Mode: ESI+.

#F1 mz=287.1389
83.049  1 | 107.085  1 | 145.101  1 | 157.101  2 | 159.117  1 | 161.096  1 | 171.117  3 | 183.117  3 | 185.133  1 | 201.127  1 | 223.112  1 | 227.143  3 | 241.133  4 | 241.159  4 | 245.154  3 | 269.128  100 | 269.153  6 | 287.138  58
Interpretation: Best ion formula, uncertain: C16H19N2O3+. RT = 7.7 min.
Possible structures for C16H18N2O3 [M+H]+ (probability): 0.12 OCC(O)C(O)CCc1nccc2c1[nH]c1ccccc12 (in silico); 0.05 Epiisopiloturine, Cn1cnc(CC2COC(=O)C2C(O)c2ccccc2)c1; 0.04 Pilosine, Cn1cncc1CC1COC(=O)C1C(O)c1ccccc1; 0.79 something else
Peaks: m/z 241.133 C15H17N2O+ loss of CH2O2; m/z 269.128 C16H17N2O2+ loss of H2O; m/z 287.138 C16H19N2O3+ precursor

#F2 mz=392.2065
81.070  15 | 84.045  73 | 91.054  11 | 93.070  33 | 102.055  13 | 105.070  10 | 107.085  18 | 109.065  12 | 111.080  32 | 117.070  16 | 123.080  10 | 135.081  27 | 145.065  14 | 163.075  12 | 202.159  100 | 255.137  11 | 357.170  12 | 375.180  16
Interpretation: Best ion formula, uncertain: C21H30NO6+. RT = 7.8 min.
Peaks: m/z 81.070 C6H9+; m/z 91.054 C7H7+; m/z 93.070 C7H9+; m/z 105.070 C8H9+; m/z 107.085 C8H11+; m/z 109.065 C7H9O+; m/z 111.080 C7H11O+; m/z 117.070 C9H9+; m/z 123.080 C8H11O+; m/z 135.081 C9H11O+; m/z 145.065 C10H9O+; m/z 163.075 C10H11O2+; m/z 202.159 C14H20N+; m/z 255.137 C17H19O2+; m/z 357.170 C21H25O5+ loss of H2O + NH3; m/z 375.180 C21H27O6+ loss of NH3

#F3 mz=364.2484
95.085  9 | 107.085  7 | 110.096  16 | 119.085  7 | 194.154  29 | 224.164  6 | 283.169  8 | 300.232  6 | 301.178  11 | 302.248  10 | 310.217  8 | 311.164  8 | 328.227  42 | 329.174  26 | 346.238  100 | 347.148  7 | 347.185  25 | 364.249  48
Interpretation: Composition C21H34NO4+; not identified further. RT = 8.0 min.
Peaks: m/z 95.085 C7H11+; m/z 107.085 C8H11+; m/z 110.096 C7H12N+; m/z 119.085 C9H11+; m/z 194.154 C12H20NO+; m/z 224.164 C13H22NO2+; m/z 283.169 C19H23O2+ loss of C2H11NO2; m/z 300.232 C20H30NO+ loss of CH2O2 + H2O; m/z 302.248 C20H32NO+ loss of CH2O3; m/z 310.217 C21H28NO+ loss of 3 H2O; m/z 328.227 C21H30NO2+ loss of 2 H2O; m/z 346.238 C21H32NO3+ loss of H2O; m/z 364.249 C21H34NO4+ precursor

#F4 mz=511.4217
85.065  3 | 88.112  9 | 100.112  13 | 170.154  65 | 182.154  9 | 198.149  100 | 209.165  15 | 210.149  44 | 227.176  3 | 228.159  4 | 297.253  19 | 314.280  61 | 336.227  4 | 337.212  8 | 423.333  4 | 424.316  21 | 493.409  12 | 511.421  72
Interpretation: Likely formula C28H54N4O4 ([M+H]+, ion C28H55N4O4+). RT = 8.0 min.
Possible structures for C28H54N4O4 [M+H]+ (probability): 0.17 CCCCCNC(=O)CCCCC(=O)NCCCCCCNC(=O)CCCCC(=O)NCCCCC (in silico); 0.83 something else
Peaks: m/z 88.112 C5H14N+; m/z 100.112 C6H14N+; m/z 170.154 C10H20NO+; m/z 182.154 C11H20NO+; m/z 198.149 C11H20NO2+; m/z 209.165 C12H21N2O+; m/z 210.149 C12H20NO2+; m/z 228.159 C12H22NO3+; m/z 297.253 C17H33N2O2+; m/z 314.280 C17H36N3O2+; m/z 423.333 C23H43N4O3+ loss of C5H12O; m/z 424.316 C23H42N3O4+ loss of C5H13N; m/z 493.409 C28H53N4O3+ loss of H2O; m/z 511.421 C28H55N4O4+ precursor

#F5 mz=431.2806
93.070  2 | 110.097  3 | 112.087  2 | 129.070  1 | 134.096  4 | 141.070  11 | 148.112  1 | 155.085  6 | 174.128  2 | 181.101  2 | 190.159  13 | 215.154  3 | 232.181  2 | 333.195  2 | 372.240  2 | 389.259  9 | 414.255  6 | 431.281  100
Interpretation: Likely formula C27H34N4O ([M+H]+, ion C27H35N4O+). RT = 8.0 min.
Peaks: m/z 93.070 C7H9+; m/z 110.097 C7H12N+; m/z 112.087 C5H10N3+; m/z 129.070 C10H9+; m/z 134.096 C9H12N+; m/z 141.070 C11H9+; m/z 148.112 C10H14N+; m/z 155.085 C12H11+; m/z 174.128 C12H16N+; m/z 181.101 C14H13+; m/z 190.159 C13H20N+; m/z 215.154 C14H19N2+; m/z 232.181 C14H22N3+; m/z 333.195 C22H25N2O+ loss of C5H10N2; m/z 389.259 C26H33N2O+ loss of CH2N2; m/z 414.255 C27H32N3O+ loss of NH3; m/z 431.281 C27H35N4O+ precursor

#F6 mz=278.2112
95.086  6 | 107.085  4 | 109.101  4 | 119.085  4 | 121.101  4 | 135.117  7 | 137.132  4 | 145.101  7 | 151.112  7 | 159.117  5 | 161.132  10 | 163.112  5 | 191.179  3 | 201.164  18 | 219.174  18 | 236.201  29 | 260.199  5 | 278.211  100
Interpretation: Likely formula C17H27NO2 ([M+H]+, ion C17H28NO2+). RT = 8.0 min.
Peaks: m/z 95.086 C7H11+; m/z 107.085 C8H11+; m/z 109.101 C8H13+; m/z 119.085 C9H11+; m/z 121.101 C9H13+; m/z 135.117 C10H15+; m/z 137.132 C10H17+; m/z 145.101 C11H13+; m/z 151.112 C10H15O+; m/z 159.117 C12H15+; m/z 161.132 C12H17+; m/z 163.112 C11H15O+; m/z 191.179 C14H23+ loss of C3H5NO2; m/z 201.164 C15H21+ loss of C2H7NO2; m/z 219.174 C15H23O+ loss of C2H5NO; m/z 236.201 C15H26NO+ loss of C2H2O; m/z 278.211 C17H28NO2+ precursor

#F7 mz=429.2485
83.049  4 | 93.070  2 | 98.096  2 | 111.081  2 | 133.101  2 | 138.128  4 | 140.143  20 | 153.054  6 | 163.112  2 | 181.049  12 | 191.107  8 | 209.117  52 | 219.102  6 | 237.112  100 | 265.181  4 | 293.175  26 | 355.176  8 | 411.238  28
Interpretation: Likely formula C22H36O8 ([M+H]+, ion C22H37O8+). RT = 8.2 min.
Peaks: m/z 153.054 C8H9O3+; m/z 181.049 C9H9O4+; m/z 191.107 C12H15O2+; m/z 209.117 C12H17O3+; m/z 219.102 C13H15O3+; m/z 237.112 C13H17O4+; m/z 293.175 C17H25O4+; m/z 355.176 C18H27O7+ loss of C4H10O; m/z 411.238 C22H35O7+ loss of H2O

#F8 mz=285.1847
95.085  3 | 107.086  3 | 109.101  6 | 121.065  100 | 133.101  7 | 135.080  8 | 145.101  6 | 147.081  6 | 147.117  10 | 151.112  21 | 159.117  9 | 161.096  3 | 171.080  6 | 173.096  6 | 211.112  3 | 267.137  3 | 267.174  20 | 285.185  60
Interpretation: [M+H]+ of Androsta-1,4-Dien-3,17-Dione (C19H24O2); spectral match. CC12C=CC(=O)C=C1CCC1C2CCC2(C)C(=O)CCC12. RT = 8.4 min.
Peaks: m/z 95.085 C7H11+; m/z 107.086 C8H11+; m/z 109.101 C8H13+; m/z 121.065 C8H9O+; m/z 133.101 C10H13+; m/z 135.080 C9H11O+; m/z 145.101 C11H13+; m/z 147.081 C10H11O+; m/z 147.117 C11H15+; m/z 151.112 C10H15O+; m/z 159.117 C12H15+; m/z 171.080 C12H11O+; m/z 173.096 C12H13O+; m/z 267.174 C19H23O+ loss of H2O; m/z 285.185 C19H25O2+ precursor

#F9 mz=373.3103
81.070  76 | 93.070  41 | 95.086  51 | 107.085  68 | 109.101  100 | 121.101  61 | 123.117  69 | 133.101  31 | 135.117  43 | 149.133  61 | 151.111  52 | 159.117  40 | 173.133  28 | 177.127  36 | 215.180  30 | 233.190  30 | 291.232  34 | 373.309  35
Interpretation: Best ion formula, uncertain: C25H41O2+. RT = 8.4 min.
Peaks: m/z 81.070 C6H9+; m/z 93.070 C7H9+; m/z 95.086 C7H11+; m/z 107.085 C8H11+; m/z 109.101 C8H13+; m/z 121.101 C9H13+; m/z 123.117 C9H15+; m/z 133.101 C10H13+; m/z 135.117 C10H15+; m/z 149.133 C11H17+; m/z 151.111 C10H15O+; m/z 159.117 C12H15+; m/z 173.133 C13H17+; m/z 177.127 C12H17O+; m/z 215.180 C16H23+; m/z 233.190 C16H25O+; m/z 291.232 C19H31O2+ loss of C6H10; m/z 373.309 C25H41O2+ precursor

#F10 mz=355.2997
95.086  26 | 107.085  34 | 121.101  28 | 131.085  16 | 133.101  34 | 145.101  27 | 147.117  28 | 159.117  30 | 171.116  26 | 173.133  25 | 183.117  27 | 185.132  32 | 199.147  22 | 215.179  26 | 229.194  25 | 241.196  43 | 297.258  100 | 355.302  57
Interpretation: Composition C25H39O+; not identified further. RT = 8.4 min.
Peaks: m/z 95.086 C7H11+; m/z 107.085 C8H11+; m/z 121.101 C9H13+; m/z 131.085 C10H11+; m/z 133.101 C10H13+; m/z 145.101 C11H13+; m/z 147.117 C11H15+; m/z 159.117 C12H15+; m/z 171.116 C13H15+; m/z 173.133 C13H17+; m/z 183.117 C14H15+; m/z 185.132 C14H17+; m/z 199.147 C15H19+; m/z 215.179 C16H23+; m/z 229.194 C17H25+; m/z 241.196 C18H25+; m/z 297.258 C22H33+ loss of C3H6O; m/z 355.302 C25H39O+ precursor

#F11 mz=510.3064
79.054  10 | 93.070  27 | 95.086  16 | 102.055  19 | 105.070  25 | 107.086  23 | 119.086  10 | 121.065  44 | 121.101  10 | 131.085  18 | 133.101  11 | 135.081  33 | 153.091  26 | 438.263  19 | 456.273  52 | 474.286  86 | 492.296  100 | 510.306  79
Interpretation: Composition C27H44NO8+; not identified further. RT = 8.7 min.
Peaks: m/z 79.054 C6H7+; m/z 93.070 C7H9+; m/z 95.086 C7H11+; m/z 102.055 C4H8NO2+; m/z 105.070 C8H9+; m/z 107.086 C8H11+; m/z 119.086 C9H11+; m/z 121.065 C8H9O+; m/z 121.101 C9H13+; m/z 131.085 C10H11+; m/z 133.101 C10H13+; m/z 135.081 C9H11O+; m/z 153.091 C9H13O2+; m/z 438.263 C27H36NO4+ loss of H8O4; m/z 456.273 C27H38NO5+ loss of 3 H2O; m/z 474.286 C27H40NO6+ loss of 2 H2O; m/z 492.296 C27H42NO7+ loss of H2O; m/z 510.306 C27H44NO8+ precursor

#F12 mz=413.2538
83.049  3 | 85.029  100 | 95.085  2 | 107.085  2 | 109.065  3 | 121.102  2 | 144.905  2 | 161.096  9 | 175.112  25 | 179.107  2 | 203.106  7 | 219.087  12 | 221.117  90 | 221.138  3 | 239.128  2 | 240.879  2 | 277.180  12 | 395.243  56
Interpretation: Best ion formula, uncertain: C22H37O7+. RT = 8.8 min.
Peaks: m/z 85.029 C4H5O2+; m/z 161.096 C11H13O+; m/z 175.112 C12H15O+; m/z 203.106 C13H15O2+; m/z 219.087 C9H15O6+; m/z 221.117 C13H17O3+; m/z 277.180 C17H25O3+; m/z 395.243 C22H35O6+ loss of H2O

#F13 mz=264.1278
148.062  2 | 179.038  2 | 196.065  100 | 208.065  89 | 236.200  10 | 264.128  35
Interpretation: Likely formula C12H17N5S ([M+H]+, ion C12H18N5S+). RT = 8.8 min.
Possible structures for C12H17N5S [M+H]+ (probability): 0.50 CSc1nc(NCC=C(C)C)c2ncn(C)c2n1; 0.09 CSc1nc(NCC=C(C)C)c2c(ncn2C)n1; 0.03 CSc1nc(NCC=C(C)C)c2n[nH]c(C)c2n1; 0.38 something else
Peaks: m/z 196.065 C7H10N5S+ loss of C5H8; m/z 208.065 C8H10N5S+ loss of C4H8; m/z 264.128 C12H18N5S+ precursor

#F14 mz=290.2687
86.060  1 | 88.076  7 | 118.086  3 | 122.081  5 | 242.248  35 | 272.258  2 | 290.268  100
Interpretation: Likely formula C16H35NO3 ([M+H]+, ion C16H36NO3+). RT = 8.8 min.
Possible structures for C16H35NO3 [M+H]+ (probability): 0.46 N,N-bis(2-hydroxyethyl)dodecan-1-amine oxide, CCCCCCCCCCCC[N+]([O-])(CCO)CCO; 0.54 something else
Peaks: m/z 88.076 C4H10NO+; m/z 118.086 C5H12NO2+; m/z 122.081 C4H12NO3+; m/z 242.248 C15H32NO+ loss of CH4O2; m/z 272.258 C16H34NO2+ loss of H2O; m/z 290.268 C16H36NO3+ precursor

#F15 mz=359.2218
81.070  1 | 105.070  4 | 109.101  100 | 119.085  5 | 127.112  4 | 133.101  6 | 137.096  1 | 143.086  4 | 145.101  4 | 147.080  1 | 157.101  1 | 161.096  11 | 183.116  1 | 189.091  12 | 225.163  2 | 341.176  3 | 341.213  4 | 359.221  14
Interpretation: Composition C22H31O4+; not identified further. RT = 8.8 min.
Peaks: m/z 105.070 C8H9+; m/z 109.101 C8H13+; m/z 119.085 C9H11+; m/z 133.101 C10H13+; m/z 143.086 C11H11+; m/z 161.096 C11H13O+; m/z 189.091 C12H13O2+; m/z 359.221 C22H31O4+ precursor

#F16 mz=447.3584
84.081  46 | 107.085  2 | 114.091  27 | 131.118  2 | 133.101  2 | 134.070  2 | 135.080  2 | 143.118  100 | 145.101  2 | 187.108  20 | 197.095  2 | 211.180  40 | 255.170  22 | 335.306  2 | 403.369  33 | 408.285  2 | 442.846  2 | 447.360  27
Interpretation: Composition C27H47N2O3+; not identified further. RT = 9.0 min.
Peaks: m/z 84.081 C5H10N+; m/z 114.091 C6H12NO+; m/z 143.118 C7H15N2O+; m/z 187.108 C8H15N2O3+; m/z 211.180 C12H23N2O+; m/z 255.170 C13H23N2O3+; m/z 403.369 C26H47N2O+ loss of CO2; m/z 447.360 C27H47N2O3+ precursor

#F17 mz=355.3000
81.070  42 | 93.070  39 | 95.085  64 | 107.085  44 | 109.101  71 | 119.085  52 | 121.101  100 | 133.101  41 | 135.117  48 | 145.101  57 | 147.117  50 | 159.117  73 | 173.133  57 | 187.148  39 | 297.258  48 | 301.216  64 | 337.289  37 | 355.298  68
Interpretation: Composition C25H39O+; not identified further. RT = 9.0 min.
Peaks: m/z 81.070 C6H9+; m/z 93.070 C7H9+; m/z 95.085 C7H11+; m/z 107.085 C8H11+; m/z 109.101 C8H13+; m/z 119.085 C9H11+; m/z 121.101 C9H13+; m/z 133.101 C10H13+; m/z 135.117 C10H15+; m/z 145.101 C11H13+; m/z 147.117 C11H15+; m/z 159.117 C12H15+; m/z 173.133 C13H17+; m/z 187.148 C14H19+; m/z 297.258 C22H33+ loss of C3H6O; m/z 337.289 C25H37+ loss of H2O; m/z 355.298 C25H39O+ precursor

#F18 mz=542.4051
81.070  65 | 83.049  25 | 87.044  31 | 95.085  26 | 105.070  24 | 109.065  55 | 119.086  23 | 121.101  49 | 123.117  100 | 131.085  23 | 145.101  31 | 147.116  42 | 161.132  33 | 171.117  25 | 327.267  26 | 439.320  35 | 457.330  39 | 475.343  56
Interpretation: Likely formula C30H52O7 ([M+NH4]+, ion C30H56NO7+). RT = 9.1 min.
Possible structures for C30H52O7 [M+NH4]+ (probability): 0.13 Cubensic acid, CCC(C)CC(C=C(C)C(O)C(C)C=CC(O)C(C)C=CC(O)C(C)C=C(C)C(O)C(C)C(=O)O)CO; 0.87 something else
Peaks: m/z 81.070 C6H9+; m/z 83.049 C5H7O+; m/z 87.044 C4H7O2+; m/z 95.085 C7H11+; m/z 105.070 C8H9+; m/z 109.065 C7H9O+; m/z 119.086 C9H11+; m/z 121.101 C9H13+; m/z 123.117 C9H15+; m/z 131.085 C10H11+; m/z 145.101 C11H13+; m/z 147.116 C11H15+; m/z 161.132 C12H17+; m/z 171.117 C13H15+; m/z 439.320 C29H43O3+; m/z 457.330 C29H45O4+ loss of CH11NO3; m/z 475.343 C29H47O5+ loss of CH9NO2

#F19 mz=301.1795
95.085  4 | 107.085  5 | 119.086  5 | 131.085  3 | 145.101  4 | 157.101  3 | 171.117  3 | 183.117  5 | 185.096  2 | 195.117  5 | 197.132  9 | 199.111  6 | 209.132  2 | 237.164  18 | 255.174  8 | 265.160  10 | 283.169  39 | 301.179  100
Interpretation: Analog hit: 5,9-dimethyltetracyclo[11.2.1.0,.0,]hexadecane-5,14-dicarboxylic acid | CC1(C(=O)O)CCCC2(C)C3CCC4CC3(CCC12)CC4C(=O)O | [M+H-H2O]+ | delta -16.0313 | -CH4. 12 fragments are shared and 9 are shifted. That gives C19H25O3+. Treat the relationship as a lead only. RT = 9.1 min.
Peaks: m/z 95.085 C7H11+; m/z 107.085 C8H11+; m/z 119.086 C9H11+; m/z 131.085 C10H11+; m/z 145.101 C11H13+; m/z 157.101 C12H13+; m/z 171.117 C13H15+; m/z 183.117 C14H15+; m/z 195.117 C15H15+; m/z 197.132 C15H17+; m/z 199.111 C14H15O+; m/z 237.164 C18H21+ loss of CH2O2 + H2O; m/z 255.174 C18H23O+ loss of CH2O2; m/z 265.160 C19H21O+ loss of 2 H2O; m/z 283.169 C19H23O2+ loss of H2O; m/z 301.179 C19H25O3+ precursor

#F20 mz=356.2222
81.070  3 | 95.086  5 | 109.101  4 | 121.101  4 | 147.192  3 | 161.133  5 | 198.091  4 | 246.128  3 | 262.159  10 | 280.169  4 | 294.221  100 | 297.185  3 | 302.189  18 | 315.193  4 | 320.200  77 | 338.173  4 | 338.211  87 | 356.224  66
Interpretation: Composition C22H30NO3+; not identified further. RT = 9.1 min.
Peaks: m/z 95.086 C7H11+; m/z 161.133 C12H17+; m/z 198.091 C13H12NO+; m/z 262.159 C19H20N+ loss of C3H10O3; m/z 294.221 C21H28N+ loss of CH2O3; m/z 320.200 C22H26NO+ loss of 2 H2O; m/z 338.211 C22H28NO2+ loss of H2O; m/z 356.224 C22H30NO3+ precursor

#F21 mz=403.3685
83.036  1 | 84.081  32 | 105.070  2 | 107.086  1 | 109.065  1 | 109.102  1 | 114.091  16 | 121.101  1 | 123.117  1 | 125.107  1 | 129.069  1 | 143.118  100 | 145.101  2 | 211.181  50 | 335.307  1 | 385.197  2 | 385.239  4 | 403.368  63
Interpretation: Likely formula C26H46N2O ([M+H]+, ion C26H47N2O+). RT = 9.1 min.
Peaks: m/z 84.081 C5H10N+; m/z 114.091 C6H12NO+; m/z 143.118 C7H15N2O+; m/z 211.181 C12H23N2O+; m/z 403.368 C26H47N2O+ precursor

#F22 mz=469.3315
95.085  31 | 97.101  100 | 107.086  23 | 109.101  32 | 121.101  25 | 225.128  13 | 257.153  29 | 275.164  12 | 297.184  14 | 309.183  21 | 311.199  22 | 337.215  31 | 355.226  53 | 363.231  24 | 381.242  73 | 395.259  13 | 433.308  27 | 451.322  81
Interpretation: Composition C30H45O4+; not identified further. RT = 9.2 min.
Peaks: m/z 95.085 C7H11+; m/z 97.101 C7H13+; m/z 107.086 C8H11+; m/z 109.101 C8H13+; m/z 121.101 C9H13+; m/z 225.128 C16H17O+; m/z 257.153 C17H21O2+; m/z 275.164 C17H23O3+; m/z 297.184 C20H25O2+; m/z 337.215 C23H29O2+; m/z 355.226 C23H31O3+; m/z 381.242 C25H33O3+ loss of C5H12O; m/z 395.259 C26H35O3+ loss of C4H10O; m/z 451.322 C30H43O3+ loss of H2O

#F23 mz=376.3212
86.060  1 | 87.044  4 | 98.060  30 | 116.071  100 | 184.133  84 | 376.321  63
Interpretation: Likely formula C24H41NO2 ([M+H]+, ion C24H42NO2+). RT = 9.4 min.
Peaks: m/z 87.044 C4H7O2+; m/z 98.060 C5H8NO+; m/z 116.071 C5H10NO2+; m/z 184.133 C10H18NO2+; m/z 376.321 C24H42NO2+ precursor

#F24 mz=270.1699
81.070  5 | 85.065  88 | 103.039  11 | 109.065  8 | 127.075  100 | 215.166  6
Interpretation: The ion is best explained as C14H24NO4+. RT = 9.5 min.
Peaks: m/z 81.070 C6H9+; m/z 85.065 C5H9O+; m/z 103.039 C4H7O3+; m/z 109.065 C7H9O+; m/z 127.075 C7H11O2+

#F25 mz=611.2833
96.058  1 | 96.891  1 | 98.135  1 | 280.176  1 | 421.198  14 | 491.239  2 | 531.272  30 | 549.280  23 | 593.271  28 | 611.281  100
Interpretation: Likely formula C32H44O10 ([M+Na]+, ion C32H44NaO10+). RT = 9.7 min.
Peaks: m/z 421.198 C24H30NaO5+; m/z 491.239 C28H36NaO6+; m/z 531.272 C31H40NaO6+ loss of CH4O4; m/z 549.280 C31H42NaO7+ loss of CH2O3; m/z 593.271 C32H42NaO9+ loss of H2O; m/z 611.281 C32H44NaO10+ precursor

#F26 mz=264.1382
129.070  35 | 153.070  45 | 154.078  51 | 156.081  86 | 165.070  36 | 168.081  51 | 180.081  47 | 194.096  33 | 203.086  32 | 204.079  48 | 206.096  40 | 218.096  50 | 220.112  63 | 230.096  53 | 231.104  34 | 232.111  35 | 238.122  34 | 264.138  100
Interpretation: The ion is best explained as C18H18NO+. RT = 9.7 min.
Peaks: m/z 129.070 C10H9+; m/z 153.070 C12H9+; m/z 154.078 C12H10+•; m/z 156.081 C11H10N+; m/z 165.070 C13H9+ loss of C5H9NO; m/z 168.081 C12H10N+ loss of C6H8O; m/z 180.081 C13H10N+ loss of C5H8O; m/z 194.096 C14H12N+ loss of C4H6O; m/z 203.086 C16H11+ loss of C2H7NO; m/z 206.096 C15H12N+ loss of C3H6O; m/z 218.096 C16H12N+ loss of C2H6O; m/z 220.112 C16H14N+ loss of C2H4O; m/z 230.096 C17H12N+ loss of CH6O; m/z 231.104 C17H13N+•; m/z 232.111 C17H14N+ loss of CH4O; m/z 238.122 C16H16NO+ loss of C2H2; m/z 264.138 C18H18NO+ precursor

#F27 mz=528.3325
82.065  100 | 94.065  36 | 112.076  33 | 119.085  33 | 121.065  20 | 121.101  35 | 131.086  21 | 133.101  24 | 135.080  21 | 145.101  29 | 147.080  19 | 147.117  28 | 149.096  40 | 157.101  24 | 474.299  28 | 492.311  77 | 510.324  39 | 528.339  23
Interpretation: Composition C31H46NO6+; not identified further. RT = 9.8 min.
Peaks: m/z 82.065 C5H8N+; m/z 94.065 C6H8N+; m/z 112.076 C6H10NO+; m/z 119.085 C9H11+; m/z 121.065 C8H9O+; m/z 121.101 C9H13+; m/z 131.086 C10H11+; m/z 133.101 C10H13+; m/z 135.080 C9H11O+; m/z 145.101 C11H13+; m/z 147.080 C10H11O+; m/z 147.117 C11H15+; m/z 149.096 C10H13O+; m/z 157.101 C12H13+; m/z 474.299 C31H40NO3+ loss of 3 H2O; m/z 492.311 C31H42NO4+ loss of 2 H2O

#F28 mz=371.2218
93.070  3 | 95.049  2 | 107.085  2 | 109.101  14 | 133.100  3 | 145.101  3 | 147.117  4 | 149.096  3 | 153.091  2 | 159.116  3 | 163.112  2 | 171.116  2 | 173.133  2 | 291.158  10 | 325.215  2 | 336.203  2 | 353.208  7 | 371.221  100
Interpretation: Composition C23H31O4+; not identified further. RT = 9.8 min.
Possible structures (probability): 0.19 CC12CCC3C(CCC4C=CCCC43C=O)C1(O)CCC2C1=CC(=O)OC1 as [M+H]+; 0.07 CC12CCC3C(CCC4(O)CCCCC34C=O)C1(O)CCC2C1=CC(=O)OC1 as [M+H-H2O]+; 0.04 CC12CCC(C(=C3OC(C4C(=O)C5(C)CCC4C5(C)C)C3=O)C1=O)C2(C)C as [M+H]+; 0.70 something else
Peaks: m/z 93.070 C7H9+; m/z 95.049 C6H7O+; m/z 107.085 C8H11+; m/z 109.101 C8H13+; m/z 133.100 C10H13+; m/z 145.101 C11H13+; m/z 147.117 C11H15+; m/z 149.096 C10H13O+; m/z 153.091 C9H13O2+; m/z 159.116 C12H15+; m/z 163.112 C11H15O+; m/z 171.116 C13H15+; m/z 173.133 C13H17+; m/z 291.158 C17H23O4+ loss of C6H8; m/z 371.221 C23H31O4+ precursor

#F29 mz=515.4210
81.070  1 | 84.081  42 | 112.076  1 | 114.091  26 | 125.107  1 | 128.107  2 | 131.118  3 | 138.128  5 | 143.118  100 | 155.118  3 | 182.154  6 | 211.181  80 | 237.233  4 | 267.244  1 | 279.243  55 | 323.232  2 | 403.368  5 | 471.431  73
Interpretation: Likely formula C32H54N2O3 ([M+H]+, ion C32H55N2O3+). RT = 9.9 min.
Peaks: m/z 84.081 C5H10N+; m/z 114.091 C6H12NO+; m/z 138.128 C9H16N+; m/z 143.118 C7H15N2O+; m/z 182.154 C11H20NO+; m/z 211.181 C12H23N2O+; m/z 279.243 C17H31N2O+; m/z 403.368 C26H47N2O+; m/z 471.431 C31H55N2O+ loss of CO2

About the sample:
Source given for the study: environmental samples
Mass spectrometer: Q Exactive
Study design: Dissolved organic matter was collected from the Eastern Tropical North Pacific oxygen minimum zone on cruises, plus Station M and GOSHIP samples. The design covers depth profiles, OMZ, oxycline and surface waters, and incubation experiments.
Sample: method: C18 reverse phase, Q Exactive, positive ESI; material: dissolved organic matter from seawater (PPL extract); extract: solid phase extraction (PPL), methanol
Title: Lab ETNP 2017 and 2018
Tags: DOM, marine metabolomes
Accession: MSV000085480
